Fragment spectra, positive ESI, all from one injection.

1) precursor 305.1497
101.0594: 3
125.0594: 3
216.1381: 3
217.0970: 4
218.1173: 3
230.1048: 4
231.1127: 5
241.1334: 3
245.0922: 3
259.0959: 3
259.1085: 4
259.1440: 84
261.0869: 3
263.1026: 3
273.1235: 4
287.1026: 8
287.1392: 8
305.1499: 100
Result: The ion is C16H21N2O4+. Retention time: 2.6 min.
Fragment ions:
m/z 217.0970 C12H13N2O2+ (C4H8O2 lost)
m/z 231.1127 C13H15N2O2+ (C3H6O2 lost)
m/z 259.1440 C15H19N2O2+ (CH2O2 lost)
m/z 261.0869 C13H13N2O4+ (C3H8 lost)
m/z 273.1235 C15H17N2O3+ (CH4O lost)
m/z 287.1392 C16H19N2O3+ (H2O lost)
m/z 305.1499 C16H21N2O4+ precursor

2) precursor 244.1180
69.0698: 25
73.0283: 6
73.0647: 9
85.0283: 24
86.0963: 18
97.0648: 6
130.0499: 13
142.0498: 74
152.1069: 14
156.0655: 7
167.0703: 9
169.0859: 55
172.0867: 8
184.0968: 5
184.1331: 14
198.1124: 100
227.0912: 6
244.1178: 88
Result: C11H18NO5+; most likely C11H17NO5 as [M+H]+. No structure assigned. Likely class: Carboxylic acids and derivatives. Retention time: 2.6 min.
Candidates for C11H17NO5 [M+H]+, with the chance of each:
CC(C)CC(C(=O)O)N1CC(C(=O)O)CC1=O, p=0.37
CCC(C)C(C(=O)O)N1CC(C(=O)O)CC1=O, p=0.05
none of these, p=0.58
Fragment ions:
m/z 69.0698 C5H9+
m/z 73.0283 C3H5O2+
m/z 73.0647 C4H9O+
m/z 85.0283 C4H5O2+
m/z 86.0963 C5H12N+
m/z 97.0648 C6H9O+
m/z 130.0499 C5H8NO3+
m/z 142.0498 C6H8NO3+
m/z 152.1069 C9H14NO+ (C2H4O4 lost)
m/z 156.0655 C7H10NO3+ (C4H8O2 lost)
m/z 167.0703 C9H11O3+ (C2H7NO2 lost)
m/z 169.0859 C9H13O3+ (C2H5NO2 lost)
m/z 184.0968 C9H14NO3+ (C2H4O2 lost)
m/z 198.1124 C10H16NO3+ (CH2O2 lost)
m/z 227.0912 C11H15O5+ (NH3 lost)
m/z 244.1178 C11H18NO5+ precursor

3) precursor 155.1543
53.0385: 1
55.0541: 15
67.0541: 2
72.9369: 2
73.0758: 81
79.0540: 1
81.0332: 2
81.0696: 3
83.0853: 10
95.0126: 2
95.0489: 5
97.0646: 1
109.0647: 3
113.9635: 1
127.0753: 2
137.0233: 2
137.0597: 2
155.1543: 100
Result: The ion is C9H19N2+. Likely class: Organonitrogen compounds. Retention time: 2.6 min.
Fragment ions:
m/z 55.0541 C4H7+
m/z 73.0758 C3H9N2+ (C6H10 lost)
m/z 83.0853 C6H11+ (C3H8N2 lost)
m/z 155.1543 C9H19N2+ precursor

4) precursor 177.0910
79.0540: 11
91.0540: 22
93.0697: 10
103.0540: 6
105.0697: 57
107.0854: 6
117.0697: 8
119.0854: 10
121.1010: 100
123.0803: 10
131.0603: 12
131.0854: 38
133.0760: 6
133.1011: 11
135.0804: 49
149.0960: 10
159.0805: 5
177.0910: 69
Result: The ion is C11H13O2+. May be an in-source fragment. Retention time: 2.6 min.
Fragment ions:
m/z 79.0540 C6H7+ (C5H6O2 lost)
m/z 91.0540 C7H7+ (C4H6O2 lost)
m/z 93.0697 C7H9+ (C4H4O2 lost)
m/z 103.0540 C8H7+ (C3H6O2 lost)
m/z 105.0697 C8H9+ (C3H4O2 lost)
m/z 107.0854 C8H11+ (C3H2O2 lost)
m/z 117.0697 C9H9+ (C2H4O2 lost)
m/z 119.0854 C9H11+ (C2H2O2 lost)
m/z 121.1010 C9H13+ (C2O2 lost)
m/z 123.0803 C8H11O+ (C3H2O lost)
m/z 131.0854 C10H11+ (CH2O2 lost)
m/z 133.1011 C10H13+ (CO2 lost)
m/z 135.0804 C9H11O+ (C2H2O lost)
m/z 149.0960 C10H13O+ (CO lost)
m/z 159.0805 C11H11O+ (H2O lost)
m/z 177.0910 C11H13O2+ precursor

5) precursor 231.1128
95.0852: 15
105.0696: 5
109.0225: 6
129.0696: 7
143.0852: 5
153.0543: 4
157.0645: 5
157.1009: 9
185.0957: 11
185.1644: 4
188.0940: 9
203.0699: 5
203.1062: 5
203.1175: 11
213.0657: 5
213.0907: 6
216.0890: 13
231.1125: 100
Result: The ion is C13H15N2O2+. Retention time: 2.6 min.
Fragment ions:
m/z 95.0852 C7H11+
m/z 105.0696 C8H9+
m/z 129.0696 C10H9+
m/z 143.0852 C11H11+ (C2H4N2O2 lost)
m/z 157.0645 C11H9O+ (C2H6N2O lost)
m/z 157.1009 C12H13+ (CH2N2O2 lost)
m/z 188.0940 C11H12N2O+•
m/z 203.1175 C12H15N2O+ (CO lost)
m/z 216.0890 C12H12N2O2+•
m/z 231.1125 C13H15N2O2+ precursor

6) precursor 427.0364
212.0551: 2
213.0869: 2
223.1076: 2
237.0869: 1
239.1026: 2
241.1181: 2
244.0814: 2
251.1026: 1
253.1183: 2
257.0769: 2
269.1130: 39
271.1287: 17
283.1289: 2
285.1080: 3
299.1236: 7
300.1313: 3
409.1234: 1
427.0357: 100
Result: No annotation. Retention time: 2.5 min.

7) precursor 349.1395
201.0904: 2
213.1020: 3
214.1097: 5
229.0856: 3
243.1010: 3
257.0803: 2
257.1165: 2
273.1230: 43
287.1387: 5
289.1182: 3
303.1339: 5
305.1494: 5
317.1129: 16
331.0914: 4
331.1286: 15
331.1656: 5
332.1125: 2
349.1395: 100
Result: The ion is C17H21N2O6+. Retention time: 2.6 min.
Fragment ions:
m/z 201.0904 C13H13O2+
m/z 213.1020 C13H13N2O+
m/z 214.1097 C13H14N2O+•
m/z 229.0856 C14H13O3+
m/z 243.1010 C15H15O3+
m/z 257.0803 C15H13O4+ (C2H8N2O2 lost)
m/z 257.1165 C16H17O3+ (CH4N2O3 lost)
m/z 273.1230 C15H17N2O3+ (C2H4O3 lost)
m/z 287.1387 C16H19N2O3+ (CH2O3 lost)
m/z 289.1182 C15H17N2O4+ (C2H4O2 lost)
m/z 303.1339 C16H19N2O4+ (CH2O2 lost)
m/z 305.1494 C16H21N2O4+ (CO2 lost)
m/z 317.1129 C16H17N2O5+ (CH4O lost)
m/z 331.1286 C17H19N2O5+ (H2O lost)
m/z 332.1125 C17H18NO6+ (NH3 lost)
m/z 349.1395 C17H21N2O6+ precursor

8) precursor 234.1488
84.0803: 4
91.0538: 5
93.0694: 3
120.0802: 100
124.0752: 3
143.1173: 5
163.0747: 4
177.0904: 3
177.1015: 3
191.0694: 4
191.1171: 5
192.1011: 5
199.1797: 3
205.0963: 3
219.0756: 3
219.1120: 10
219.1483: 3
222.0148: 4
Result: The ion is C14H20NO2+. Retention time: 2.6 min.
Fragment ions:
m/z 91.0538 C7H7+
m/z 120.0802 C8H10N+
m/z 192.1011 C11H14NO2+ (C3H6 lost)

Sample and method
Instrument: Orbitrap Fusion Lumos
Study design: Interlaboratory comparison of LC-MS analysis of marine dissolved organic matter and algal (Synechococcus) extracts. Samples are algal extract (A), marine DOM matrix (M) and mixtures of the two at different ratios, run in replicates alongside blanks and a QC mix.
Method: positive mode, MS2, Orbitrap Fusion Lumos
Material: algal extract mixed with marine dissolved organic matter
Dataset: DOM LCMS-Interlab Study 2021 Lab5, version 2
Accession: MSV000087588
